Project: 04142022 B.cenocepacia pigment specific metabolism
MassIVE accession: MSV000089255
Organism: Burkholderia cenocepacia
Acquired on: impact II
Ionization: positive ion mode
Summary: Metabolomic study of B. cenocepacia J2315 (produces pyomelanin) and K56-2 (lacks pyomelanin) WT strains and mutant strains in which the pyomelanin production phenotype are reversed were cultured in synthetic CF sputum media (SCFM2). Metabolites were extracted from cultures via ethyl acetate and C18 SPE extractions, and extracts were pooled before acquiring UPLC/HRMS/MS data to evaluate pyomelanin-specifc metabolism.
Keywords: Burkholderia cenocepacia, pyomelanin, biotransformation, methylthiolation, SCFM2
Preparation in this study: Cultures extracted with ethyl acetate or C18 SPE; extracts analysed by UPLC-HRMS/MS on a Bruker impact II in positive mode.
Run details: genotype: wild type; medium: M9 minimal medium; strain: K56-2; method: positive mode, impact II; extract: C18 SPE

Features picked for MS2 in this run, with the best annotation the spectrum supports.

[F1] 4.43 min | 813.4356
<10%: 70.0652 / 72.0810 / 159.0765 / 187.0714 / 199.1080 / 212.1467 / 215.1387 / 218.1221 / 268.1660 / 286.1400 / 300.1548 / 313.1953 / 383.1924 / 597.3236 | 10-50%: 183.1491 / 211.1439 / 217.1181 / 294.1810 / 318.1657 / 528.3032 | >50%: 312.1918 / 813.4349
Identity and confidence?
Ion C36H61N8O13+, likely [M+H]+ of C36H60N8O13; structure open.
Fragment ions: m/z 813.4349 C36H61N8O13+ precursor; m/z 294.1810 C15H24N3O3+; m/z 268.1660 C13H22N3O3+; m/z 217.1181 C9H17N2O4+; m/z 215.1387 C10H19N2O3+; m/z 211.1439 C11H19N2O2+; m/z 199.1080 C9H15N2O3+; m/z 187.0714 C7H11N2O4+; m/z 183.1491 C10H19N2O+; m/z 159.0765 C6H11N2O3+; m/z 72.0810 C4H10N+; m/z 70.0652 C4H8N+

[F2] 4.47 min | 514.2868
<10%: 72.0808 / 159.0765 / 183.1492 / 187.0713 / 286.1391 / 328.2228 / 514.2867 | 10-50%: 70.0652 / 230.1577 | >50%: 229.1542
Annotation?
Ion C23H40N5O8+, likely [M+H]+ of C23H39N5O8; structure open.
Fragment ions: m/z 514.2867 C23H40N5O8+ precursor; m/z 286.1391 C12H20N3O5+; m/z 229.1542 C11H21N2O3+; m/z 187.0713 C7H11N2O4+; m/z 159.0765 C6H11N2O3+; m/z 72.0808 C4H10N+; m/z 70.0652 C4H8N+

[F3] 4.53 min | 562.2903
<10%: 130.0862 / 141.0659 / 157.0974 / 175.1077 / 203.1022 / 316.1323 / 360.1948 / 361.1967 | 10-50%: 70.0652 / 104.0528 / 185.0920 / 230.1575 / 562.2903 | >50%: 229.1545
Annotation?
Ion C24H44N5O8S+, likely [M+H]+ of C24H43N5O8S; structure open.
Possible structures for C24H43N5O8S [M+H]+ (probability): CSCCC(NC(=O)C(NC(=O)C(N)C(C)O)C(C)O)C(=O)N1CCCC1C(=O)NC(CC(C)C)C(=O)O (in silico): 0.07; CCC(C)C(NC(=O)C1CCCN1C(=O)C(CCSC)NC(=O)C(NC(=O)C(N)C(C)O)C(C)O)C(=O)O (in silico): 0.05; something else: 0.88
Fragment ions: m/z 562.2903 C24H44N5O8S+ precursor; m/z 360.1948 C16H30N3O4S+; m/z 316.1323 C13H22N3O4S+; m/z 229.1545 C11H21N2O3+; m/z 203.1022 C8H15N2O4+; m/z 185.0920 C8H13N2O3+; m/z 175.1077 C7H15N2O3+; m/z 130.0862 C6H12NO2+; m/z 104.0528 C4H10NS+; m/z 70.0652 C4H8N+

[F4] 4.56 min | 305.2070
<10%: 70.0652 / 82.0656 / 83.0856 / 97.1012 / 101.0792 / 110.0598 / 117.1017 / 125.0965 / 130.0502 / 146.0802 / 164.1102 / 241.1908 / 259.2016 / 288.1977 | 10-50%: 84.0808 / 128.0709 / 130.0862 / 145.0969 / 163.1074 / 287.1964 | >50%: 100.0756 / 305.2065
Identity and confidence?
Ion C14H29N2O5+, likely [M+H]+ of C14H28N2O5; structure open.
Fragment ions: m/z 305.2065 C14H29N2O5+ precursor; m/z 287.1964 C14H27N2O4+; m/z 259.2016 C13H27N2O3+; m/z 163.1074 C6H15N2O3+; m/z 145.0969 C6H13N2O2+; m/z 130.0862 C6H12NO2+; m/z 128.0709 C6H10NO2+; m/z 125.0965 C8H13O+; m/z 117.1017 C5H13N2O+; m/z 100.0756 C5H10NO+; m/z 97.1012 C7H13+; m/z 84.0808 C5H10N+; m/z 83.0856 C6H11+; m/z 82.0656 C5H8N+; m/z 70.0652 C4H8N+

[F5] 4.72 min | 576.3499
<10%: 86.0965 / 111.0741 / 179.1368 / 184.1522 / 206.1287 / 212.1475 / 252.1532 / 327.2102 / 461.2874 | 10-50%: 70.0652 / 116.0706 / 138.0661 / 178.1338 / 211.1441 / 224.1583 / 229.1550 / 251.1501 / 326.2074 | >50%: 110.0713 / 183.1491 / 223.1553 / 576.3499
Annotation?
Ion C28H46N7O6+, likely [M+H]+ of C28H45N7O6; structure open.
Possible structures for C28H45N7O6 [M+H]+ (probability): CC(C)CC(NC(=O)C1CCCN1C(=O)C(CC(C)C)NC(=O)C(N)Cc1cnc[nH]1)C(=O)N1CCCC1C(=O)O: 0.30; CC(C)CC(N)C(=O)NC(Cc1cnc[nH]1)C(=O)N1CCCC1C(=O)NC(CC(C)C)C(=O)N1CCCC1C(=O)O (in silico): 0.04; something else: 0.66
Fragment ions: m/z 576.3499 C28H46N7O6+ precursor; m/z 229.1550 C11H21N2O3+; m/z 211.1441 C11H19N2O2+; m/z 206.1287 C11H16N3O+; m/z 183.1491 C10H19N2O+; m/z 178.1338 C10H16N3+; m/z 138.0661 C6H8N3O+; m/z 116.0706 C5H10NO2+; m/z 110.0713 C5H8N3+; m/z 86.0965 C5H12N+; m/z 70.0652 C4H8N+

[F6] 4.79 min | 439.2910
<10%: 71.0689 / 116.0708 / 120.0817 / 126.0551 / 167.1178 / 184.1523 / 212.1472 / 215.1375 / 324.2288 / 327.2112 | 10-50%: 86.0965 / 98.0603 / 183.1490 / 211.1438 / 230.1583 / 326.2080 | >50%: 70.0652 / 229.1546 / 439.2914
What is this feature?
Ion C22H39N4O5+, likely [M+H]+ of C22H38N4O5; structure open. Likely class: Polypeptides.
Possible structures for C22H38N4O5 [M+H]+ (probability): CC(C)CC(N)C(=O)N1CCCC1C(=O)N1CCCC1C(=O)NC(CC(C)C)C(=O)O: 0.04; CCC(C)C(NC(=O)C1CCCN1C(=O)C1CCCN1C(=O)C(N)CC(C)C)C(=O)O (in silico): 0.04; CCC(C)C(N)C(=O)N1CCCC1C(=O)N1CCCC1C(=O)NC(C(=O)O)C(C)CC (in silico): 0.03; CCC(C)C(N)C(=O)N1CCCC1C(=O)N1CCCC1C(=O)NC(CC(C)C)C(=O)O (in silico): 0.03; something else: 0.86
Fragment ions: m/z 439.2914 C22H39N4O5+ precursor; m/z 326.2080 C16H28N3O4+; m/z 229.1546 C11H21N2O3+; m/z 211.1438 C11H19N2O2+; m/z 183.1490 C10H19N2O+; m/z 126.0551 C6H8NO2+; m/z 98.0603 C5H8NO+; m/z 86.0965 C5H12N+; m/z 70.0652 C4H8N+

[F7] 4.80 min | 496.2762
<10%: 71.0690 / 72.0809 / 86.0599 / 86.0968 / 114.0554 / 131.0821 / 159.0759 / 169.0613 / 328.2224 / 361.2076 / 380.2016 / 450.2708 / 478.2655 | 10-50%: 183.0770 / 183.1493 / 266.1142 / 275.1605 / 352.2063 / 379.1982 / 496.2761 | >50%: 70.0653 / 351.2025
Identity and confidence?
Ion C23H38N5O7+, likely [M+H]+ of C23H37N5O7; structure open.
Possible structures for C23H37N5O7 [M+H]+ (probability): CCC(C)C(NC(=O)C1CCCN1C(=O)CNC(=O)C1CCC(=O)N1)C(=O)NC(C(=O)O)C(C)C (in silico): 0.08; CC(C)CC(NC(=O)C1CCCN1C(=O)CNC(=O)C1CCC(=O)N1)C(=O)NC(C(=O)O)C(C)C (in silico): 0.06; something else: 0.86
Fragment ions: m/z 496.2761 C23H38N5O7+ precursor; m/z 478.2655 C23H36N5O6+; m/z 450.2708 C22H36N5O5+; m/z 379.1982 C18H27N4O5+; m/z 361.2076 C15H29N4O6+; m/z 351.2025 C17H27N4O4+; m/z 328.2224 C16H30N3O4+; m/z 275.1605 C12H23N2O5+; m/z 266.1142 C12H16N3O4+; m/z 183.1493 C10H19N2O+; m/z 183.0770 C8H11N2O3+; m/z 169.0613 C7H9N2O3+; m/z 159.0759 C6H11N2O3+; m/z 114.0554 C5H8NO2+; m/z 86.0968 C5H12N+; m/z 86.0599 C4H8NO+; m/z 72.0809 C4H10N+; m/z 70.0653 C4H8N+

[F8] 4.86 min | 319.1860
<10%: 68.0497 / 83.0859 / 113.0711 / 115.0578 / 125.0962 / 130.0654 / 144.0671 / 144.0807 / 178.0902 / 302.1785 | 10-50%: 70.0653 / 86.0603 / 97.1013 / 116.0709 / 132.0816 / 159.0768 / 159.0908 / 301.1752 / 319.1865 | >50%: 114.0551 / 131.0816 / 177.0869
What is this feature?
Ion C14H27N2O6+, likely [M+H]+ of C14H26N2O6; structure open. Likely class: Carboxylic acids and derivatives.
Fragment ions: m/z 319.1865 C14H27N2O6+ precursor; m/z 301.1752 C14H25N2O5+; m/z 177.0869 C6H13N2O4+; m/z 159.0908 C10H11N2+; m/z 159.0768 C6H11N2O3+; m/z 144.0807 C10H10N+; m/z 132.0816 C9H10N+; m/z 130.0654 C9H8N+; m/z 125.0962 C8H13O+; m/z 116.0709 C5H10NO2+; m/z 114.0551 C5H8NO2+; m/z 113.0711 C5H9N2O+; m/z 97.1013 C7H13+; m/z 86.0603 C4H8NO+; m/z 83.0859 C6H11+; m/z 70.0653 C4H8N+; m/z 68.0497 C4H6N+

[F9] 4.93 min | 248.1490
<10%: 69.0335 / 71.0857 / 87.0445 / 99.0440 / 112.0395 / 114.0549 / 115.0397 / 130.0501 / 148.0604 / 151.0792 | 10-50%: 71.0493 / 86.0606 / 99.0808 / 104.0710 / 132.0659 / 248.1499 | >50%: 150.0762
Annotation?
Ion C11H22NO5+, likely [M+H]+ of C11H21NO5; structure open.
Fragment ions: m/z 248.1499 C11H22NO5+ precursor; m/z 150.0762 C5H12NO4+; m/z 132.0659 C5H10NO3+; m/z 130.0501 C5H8NO3+; m/z 104.0710 C4H10NO2+; m/z 99.0808 C6H11O+; m/z 87.0445 C4H7O2+; m/z 86.0606 C4H8NO+; m/z 71.0493 C4H7O+

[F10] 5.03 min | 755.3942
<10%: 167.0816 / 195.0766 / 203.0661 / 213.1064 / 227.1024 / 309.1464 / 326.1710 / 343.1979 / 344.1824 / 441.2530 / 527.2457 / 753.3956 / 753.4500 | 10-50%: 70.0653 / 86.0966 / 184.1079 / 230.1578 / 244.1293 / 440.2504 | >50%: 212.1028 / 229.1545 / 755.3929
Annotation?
Ion C33H55N8O12+, likely [M+H]+ of C33H54N8O12; structure open.
Fragment ions: m/z 755.3929 C33H55N8O12+ precursor; m/z 229.1545 C11H21N2O3+; m/z 227.1024 C10H15N2O4+; m/z 212.1028 C9H14N3O3+; m/z 203.0661 C7H11N2O5+; m/z 195.0766 C9H11N2O3+; m/z 184.1079 C8H14N3O2+; m/z 167.0816 C8H11N2O2+; m/z 86.0966 C5H12N+; m/z 70.0653 C4H8N+

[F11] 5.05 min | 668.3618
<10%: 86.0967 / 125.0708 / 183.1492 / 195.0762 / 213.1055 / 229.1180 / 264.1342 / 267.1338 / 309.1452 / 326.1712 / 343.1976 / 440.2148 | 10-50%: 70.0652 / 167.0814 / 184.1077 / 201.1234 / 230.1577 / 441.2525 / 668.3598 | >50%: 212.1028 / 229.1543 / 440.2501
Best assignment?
Ion C30H50N7O10+, likely [M+H]+ of C30H49N7O10; structure open.
Fragment ions: m/z 668.3598 C30H50N7O10+ precursor; m/z 440.2148 C19H30N5O7+; m/z 264.1342 C13H18N3O3+; m/z 229.1543 C11H21N2O3+; m/z 212.1028 C9H14N3O3+; m/z 201.1234 C9H17N2O3+; m/z 195.0762 C9H11N2O3+; m/z 184.1077 C8H14N3O2+; m/z 167.0814 C8H11N2O2+; m/z 70.0652 C4H8N+

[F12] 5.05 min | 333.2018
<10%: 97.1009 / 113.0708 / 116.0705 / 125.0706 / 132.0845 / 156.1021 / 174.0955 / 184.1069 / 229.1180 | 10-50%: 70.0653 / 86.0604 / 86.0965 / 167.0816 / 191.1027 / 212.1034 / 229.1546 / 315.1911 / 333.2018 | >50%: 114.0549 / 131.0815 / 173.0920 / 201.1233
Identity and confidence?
Ion C15H29N2O6+, likely [M+H]+ of C15H28N2O6; structure open.
Fragment ions: m/z 333.2018 C15H29N2O6+ precursor; m/z 315.1911 C15H27N2O5+; m/z 229.1546 C11H21N2O3+; m/z 229.1180 C10H17N2O4+; m/z 212.1034 C11H16O4+•; m/z 201.1233 C9H17N2O3+; m/z 191.1027 C7H15N2O4+; m/z 173.0920 C7H13N2O3+; m/z 167.0816 C8H11N2O2+; m/z 156.1021 C8H14NO2+; m/z 125.0706 C6H9N2O+; m/z 116.0705 C5H10NO2+; m/z 114.0549 C5H8NO2+; m/z 113.0708 C5H9N2O+; m/z 97.1009 C7H13+; m/z 86.0965 C5H12N+; m/z 86.0604 C4H8NO+; m/z 70.0653 C4H8N+

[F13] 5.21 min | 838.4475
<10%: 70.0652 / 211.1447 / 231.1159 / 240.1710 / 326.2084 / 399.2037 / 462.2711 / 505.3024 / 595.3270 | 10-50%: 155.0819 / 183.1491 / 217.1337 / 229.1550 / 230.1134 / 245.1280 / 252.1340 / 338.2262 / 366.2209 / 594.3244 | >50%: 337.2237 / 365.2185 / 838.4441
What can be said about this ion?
Ion C41H60N9O10+, likely [M+H]+ of C41H59N9O10; structure open. Likely class: Peptidomimetics.
Possible structures for C41H59N9O10 [M+H]+ (probability): CCC(C)C(NC(=O)C1CCCN1C(=O)CNC(=O)C1CCCN1C(=O)C(Cc1ccccc1)NC(=O)C1CCCN1)C(=O)N1CCCC1C(=O)NC(CC(N)=O)C(=O)O: 0.43; CC(C)CC(NC(=O)C1CCCN1C(=O)CNC(=O)C1CCCN1C(=O)C(Cc1ccccc1)NC(=O)C1CCCN1)C(=O)N1CCCC1C(=O)NC(CC(N)=O)C(=O)O (in silico): 0.03; something else: 0.54
Fragment ions: m/z 838.4441 C41H60N9O10+ precursor; m/z 252.1340 C12H18N3O3+; m/z 245.1280 C14H17N2O2+; m/z 240.1710 C12H22N3O2+; m/z 229.1550 C11H21N2O3+; m/z 217.1337 C13H17N2O+; m/z 211.1447 C11H19N2O2+; m/z 183.1491 C10H19N2O+; m/z 155.0819 C7H11N2O2+; m/z 70.0652 C4H8N+

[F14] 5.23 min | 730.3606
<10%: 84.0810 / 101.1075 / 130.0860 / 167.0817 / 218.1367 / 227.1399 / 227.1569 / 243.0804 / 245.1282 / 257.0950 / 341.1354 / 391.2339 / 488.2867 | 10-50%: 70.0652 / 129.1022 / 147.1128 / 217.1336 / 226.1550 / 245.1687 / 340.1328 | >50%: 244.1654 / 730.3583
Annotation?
Ion C35H52N7O8S+, likely [M+H]+ of C35H51N7O8S; structure open.
Fragment ions: m/z 730.3583 C35H52N7O8S+ precursor; m/z 245.1282 C14H17N2O2+; m/z 244.1654 C11H22N3O3+; m/z 226.1550 C11H20N3O2+; m/z 217.1336 C13H17N2O+; m/z 167.0817 C8H11N2O2+; m/z 147.1128 C6H15N2O2+; m/z 129.1022 C6H13N2O+; m/z 84.0810 C5H10N+; m/z 70.0652 C4H8N+

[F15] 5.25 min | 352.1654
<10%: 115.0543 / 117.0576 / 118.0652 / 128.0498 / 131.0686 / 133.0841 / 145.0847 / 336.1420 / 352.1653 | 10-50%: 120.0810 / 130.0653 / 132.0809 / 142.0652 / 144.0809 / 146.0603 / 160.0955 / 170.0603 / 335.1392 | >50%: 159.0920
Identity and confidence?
[M+H]+ of Trp-Phe (C20H21N3O3); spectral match. NC(Cc1c[nH]c2ccccc12)C(=O)NC(Cc1ccccc1)C(=O)O.
Fragment ions: m/z 352.1653 C20H22N3O3+ precursor; m/z 335.1392 C20H19N2O3+; m/z 170.0603 C11H8NO+; m/z 159.0920 C10H11N2+ tryptophan immonium; m/z 146.0603 C9H8NO+; m/z 144.0809 C10H10N+; m/z 142.0652 C10H8N+; m/z 132.0809 C9H10N+ (*Cc1c[nH]c2ccccc12); m/z 130.0653 C9H8N+ indolylmethyl (quinolinium); m/z 120.0810 C8H10N+ phenylalanine immonium

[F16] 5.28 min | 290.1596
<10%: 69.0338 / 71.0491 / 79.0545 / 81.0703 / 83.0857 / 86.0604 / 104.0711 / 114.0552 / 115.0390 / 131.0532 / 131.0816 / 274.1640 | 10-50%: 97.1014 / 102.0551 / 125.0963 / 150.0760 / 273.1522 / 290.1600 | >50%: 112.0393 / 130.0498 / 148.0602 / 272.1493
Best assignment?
Ion C13H24NO6+, likely [M+H]+ of C13H23NO6; structure open. Likely class: Carboxylic acids and derivatives.
Possible structures for C13H23NO6 [M+H]+ (probability): 2-(3-hydroxyoctanoylamino)pentanedioic acid, CCCCCC(O)CC(=O)NC(CCC(=O)O)C(=O)O (in silico): 0.15; O=C(O)CCC(NC(=O)CCCCCCCO)C(=O)O (in silico): 0.03; something else: 0.82
Fragment ions: m/z 290.1600 C13H24NO6+ precursor; m/z 272.1493 C13H22NO5+; m/z 150.0760 C5H12NO4+; m/z 148.0602 C5H10NO4+; m/z 130.0498 C5H8NO3+; m/z 125.0963 C8H13O+; m/z 115.0390 C5H7O3+; m/z 114.0552 C5H8NO2+; m/z 112.0393 C5H6NO2+; m/z 102.0551 C4H8NO2+; m/z 97.1014 C7H13+; m/z 86.0604 C4H8NO+; m/z 83.0857 C6H11+; m/z 81.0703 C6H9+; m/z 79.0545 C6H7+; m/z 69.0338 C4H5O+

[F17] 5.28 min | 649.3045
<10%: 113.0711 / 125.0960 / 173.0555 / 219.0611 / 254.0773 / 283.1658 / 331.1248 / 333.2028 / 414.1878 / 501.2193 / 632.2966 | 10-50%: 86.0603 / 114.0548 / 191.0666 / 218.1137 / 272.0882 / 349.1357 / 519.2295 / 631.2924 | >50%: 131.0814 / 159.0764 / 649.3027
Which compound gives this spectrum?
Ion C26H45N6O13+, likely [M+H]+ of C26H44N6O13; structure open.
Fragment ions: m/z 649.3027 C26H45N6O13+ precursor; m/z 631.2924 C26H43N6O12+; m/z 519.2295 C21H35N4O11+; m/z 501.2193 C21H33N4O10+; m/z 414.1878 C18H28N3O8+; m/z 272.0882 C10H14N3O6+; m/z 254.0773 C10H12N3O5+; m/z 219.0611 C7H11N2O6+; m/z 218.1137 C8H16N3O4+; m/z 173.0555 C6H9N2O4+; m/z 159.0764 C6H11N2O3+; m/z 125.0960 C8H13O+; m/z 114.0548 C5H8NO2+; m/z 113.0711 C5H9N2O+; m/z 86.0603 C4H8NO+

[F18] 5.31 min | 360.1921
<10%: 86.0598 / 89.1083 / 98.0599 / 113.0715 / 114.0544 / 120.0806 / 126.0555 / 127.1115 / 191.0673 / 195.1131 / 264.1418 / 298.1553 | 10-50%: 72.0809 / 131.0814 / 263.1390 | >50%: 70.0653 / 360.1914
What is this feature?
Ion C19H26N3O4+, likely [M+H]+ of C19H25N3O4; structure open.
Possible structures for C19H25N3O4 [M+H]+ (probability): Pro-Pro-Phe, O=C(O)C(Cc1ccccc1)NC(=O)C1CCCN1C(=O)C1CCCN1: 0.50; something else: 0.50
Fragment ions: m/z 360.1914 C19H26N3O4+ precursor; m/z 298.1553 C17H20N3O2+; m/z 263.1390 C14H19N2O3+; m/z 195.1131 C10H15N2O2+; m/z 127.1115 C8H15O+; m/z 126.0555 C6H8NO2+; m/z 120.0806 C8H10N+; m/z 114.0544 C5H8NO2+; m/z 113.0715 C5H9N2O+; m/z 98.0599 C5H8NO+; m/z 89.1083 C4H13N2+; m/z 86.0598 C4H8NO+; m/z 72.0809 C4H10N+; m/z 70.0653 C4H8N+

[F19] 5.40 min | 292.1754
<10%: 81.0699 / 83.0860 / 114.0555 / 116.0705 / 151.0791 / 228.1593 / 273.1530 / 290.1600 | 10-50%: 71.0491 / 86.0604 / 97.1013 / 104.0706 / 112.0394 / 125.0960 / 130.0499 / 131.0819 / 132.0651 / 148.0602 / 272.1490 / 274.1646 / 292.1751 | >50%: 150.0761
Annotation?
Ion C13H26NO6+, likely [M+H]+ of C13H25NO6; structure open.
Fragment ions: m/z 292.1751 C13H26NO6+ precursor; m/z 274.1646 C13H24NO5+; m/z 228.1593 C12H22NO3+; m/z 150.0761 C5H12NO4+; m/z 148.0602 C5H10NO4+; m/z 132.0651 C5H10NO3+; m/z 130.0499 C5H8NO3+; m/z 125.0960 C8H13O+; m/z 116.0705 C5H10NO2+; m/z 114.0555 C5H8NO2+; m/z 112.0394 C5H6NO2+; m/z 104.0706 C4H10NO2+; m/z 97.1013 C7H13+; m/z 86.0604 C4H8NO+; m/z 83.0860 C6H11+; m/z 81.0699 C6H9+; m/z 71.0491 C4H7O+

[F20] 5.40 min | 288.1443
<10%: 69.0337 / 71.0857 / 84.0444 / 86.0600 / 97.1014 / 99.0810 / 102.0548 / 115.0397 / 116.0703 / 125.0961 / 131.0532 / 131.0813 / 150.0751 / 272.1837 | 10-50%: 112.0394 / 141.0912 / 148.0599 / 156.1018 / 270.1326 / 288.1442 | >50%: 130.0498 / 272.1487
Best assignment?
Ion C13H22NO6+, likely [M+H]+ of C13H21NO6; structure open.
Possible structures for C13H21NO6 [M+H]+ (probability): CCCCCC(=O)CC(=O)NC(CCC(=O)O)C(=O)O (in silico): 0.17; something else: 0.83
Fragment ions: m/z 288.1442 C13H22NO6+ precursor; m/z 270.1326 C13H20NO5+; m/z 156.1018 C8H14NO2+; m/z 150.0751 C5H12NO4+; m/z 148.0599 C5H10NO4+; m/z 141.0912 C8H13O2+; m/z 130.0498 C5H8NO3+; m/z 125.0961 C8H13O+; m/z 116.0703 C5H10NO2+; m/z 115.0397 C5H7O3+; m/z 112.0394 C5H6NO2+; m/z 102.0548 C4H8NO2+; m/z 99.0810 C6H11O+; m/z 97.1014 C7H13+; m/z 86.0600 C4H8NO+; m/z 84.0444 C4H6NO+; m/z 69.0337 C4H5O+

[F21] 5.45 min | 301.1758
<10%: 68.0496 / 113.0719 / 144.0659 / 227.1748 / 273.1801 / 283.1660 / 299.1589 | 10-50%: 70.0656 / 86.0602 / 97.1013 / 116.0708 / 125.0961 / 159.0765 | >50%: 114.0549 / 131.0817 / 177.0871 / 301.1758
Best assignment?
Ion formula C14H25N2O5+; adduct and structure open. Likely class: Carboxylic acids and derivatives.
Fragment ions: m/z 301.1758 C14H25N2O5+ precursor; m/z 283.1660 C14H23N2O4+; m/z 273.1801 C13H25N2O4+; m/z 227.1748 C12H23N2O2+; m/z 177.0871 C6H13N2O4+; m/z 159.0765 C6H11N2O3+; m/z 144.0659 C6H10NO3+; m/z 125.0961 C8H13O+; m/z 116.0708 C5H10NO2+; m/z 114.0549 C5H8NO2+; m/z 113.0719 C5H9N2O+; m/z 97.1013 C7H13+; m/z 86.0602 C4H8NO+; m/z 70.0656 C4H8N+; m/z 68.0496 C4H6N+

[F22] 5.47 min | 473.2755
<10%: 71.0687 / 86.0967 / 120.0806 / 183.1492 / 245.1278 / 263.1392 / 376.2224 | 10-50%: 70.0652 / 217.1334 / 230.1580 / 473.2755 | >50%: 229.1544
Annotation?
Ion formula C25H37N4O5+; adduct and structure open.
Fragment ions: m/z 473.2755 C25H37N4O5+ precursor; m/z 245.1278 C14H17N2O2+; m/z 229.1544 C11H21N2O3+; m/z 217.1334 C13H17N2O+; m/z 120.0806 C8H10N+; m/z 70.0652 C4H8N+

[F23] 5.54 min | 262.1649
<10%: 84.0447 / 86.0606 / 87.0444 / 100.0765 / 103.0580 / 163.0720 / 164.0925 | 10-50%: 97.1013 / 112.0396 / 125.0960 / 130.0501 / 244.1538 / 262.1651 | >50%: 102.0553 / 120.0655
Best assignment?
Ion C12H24NO5+, likely [M+H]+ of C12H23NO5; structure open.
Fragment ions: m/z 262.1651 C12H24NO5+ precursor; m/z 244.1538 C12H22NO4+; m/z 164.0925 C6H14NO4+; m/z 130.0501 C5H8NO3+; m/z 125.0960 C8H13O+; m/z 120.0655 C4H10NO3+; m/z 112.0396 C5H6NO2+; m/z 102.0553 C4H8NO2+; m/z 100.0765 C5H10NO+; m/z 97.1013 C7H13+; m/z 87.0444 C4H7O2+; m/z 86.0606 C4H8NO+; m/z 84.0447 C4H6NO+

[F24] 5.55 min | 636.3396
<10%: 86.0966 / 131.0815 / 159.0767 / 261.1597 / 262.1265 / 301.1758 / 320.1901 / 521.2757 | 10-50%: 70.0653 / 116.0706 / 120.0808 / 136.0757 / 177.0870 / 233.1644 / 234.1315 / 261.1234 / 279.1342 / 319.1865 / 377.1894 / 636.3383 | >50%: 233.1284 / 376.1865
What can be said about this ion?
Ion C34H46N5O7+, likely [M+H]+ of C34H45N5O7; structure open.
Possible structures for C34H45N5O7 [M+H]+ (probability): CCC(C)C(NC(=O)C(N)Cc1ccccc1)C(=O)N1CCCC1C(=O)NC(Cc1ccc(O)cc1)C(=O)N1CCCC1C(=O)O (in silico): 0.07; CC(C)CC(NC(=O)C(N)Cc1ccccc1)C(=O)N1CCCC1C(=O)NC(Cc1ccc(O)cc1)C(=O)N1CCCC1C(=O)O (in silico): 0.03; something else: 0.90
Fragment ions: m/z 636.3383 C34H46N5O7+ precursor; m/z 521.2757 C29H37N4O5+; m/z 376.1865 C19H26N3O5+; m/z 319.1865 C14H27N2O6+; m/z 279.1342 C14H19N2O4+; m/z 261.1597 C15H21N2O2+; m/z 261.1234 C14H17N2O3+; m/z 233.1644 C14H21N2O+; m/z 233.1284 C13H17N2O2+; m/z 177.0870 C6H13N2O4+; m/z 159.0767 C6H11N2O3+; m/z 136.0757 C8H10NO+; m/z 120.0808 C8H10N+; m/z 116.0706 C5H10NO2+; m/z 86.0966 C5H12N+; m/z 70.0653 C4H8N+

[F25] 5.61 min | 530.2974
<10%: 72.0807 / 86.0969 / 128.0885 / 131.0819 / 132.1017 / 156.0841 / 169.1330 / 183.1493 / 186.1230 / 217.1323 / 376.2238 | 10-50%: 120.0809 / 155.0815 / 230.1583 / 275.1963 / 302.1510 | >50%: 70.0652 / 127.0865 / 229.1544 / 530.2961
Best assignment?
Ion C27H40N5O6+, likely [M+H]+ of C27H39N5O6; structure open.
Possible structures for C27H39N5O6 [M+H]+ (probability): CCC(C)C(NC(=O)C1CCCN1C(=O)C(Cc1ccccc1)NC(=O)C1CCCN1C(=O)CN)C(=O)O: 0.49; CC(C)CC(NC(=O)C1CCCN1C(=O)C(Cc1ccccc1)NC(=O)C1CCCN1C(=O)CN)C(=O)O: 0.21; something else: 0.30
Fragment ions: m/z 530.2961 C27H40N5O6+ precursor; m/z 376.2238 C20H30N3O4+; m/z 302.1510 C16H20N3O3+; m/z 275.1963 C13H27N2O4+; m/z 229.1544 C11H21N2O3+; m/z 186.1230 C8H16N3O2+; m/z 183.1493 C10H19N2O+; m/z 169.1330 C9H17N2O+; m/z 155.0815 C7H11N2O2+; m/z 132.1017 C6H14NO2+; m/z 127.0865 C6H11N2O+; m/z 120.0809 C8H10N+; m/z 86.0969 C5H12N+; m/z 72.0807 C4H10N+; m/z 70.0652 C4H8N+
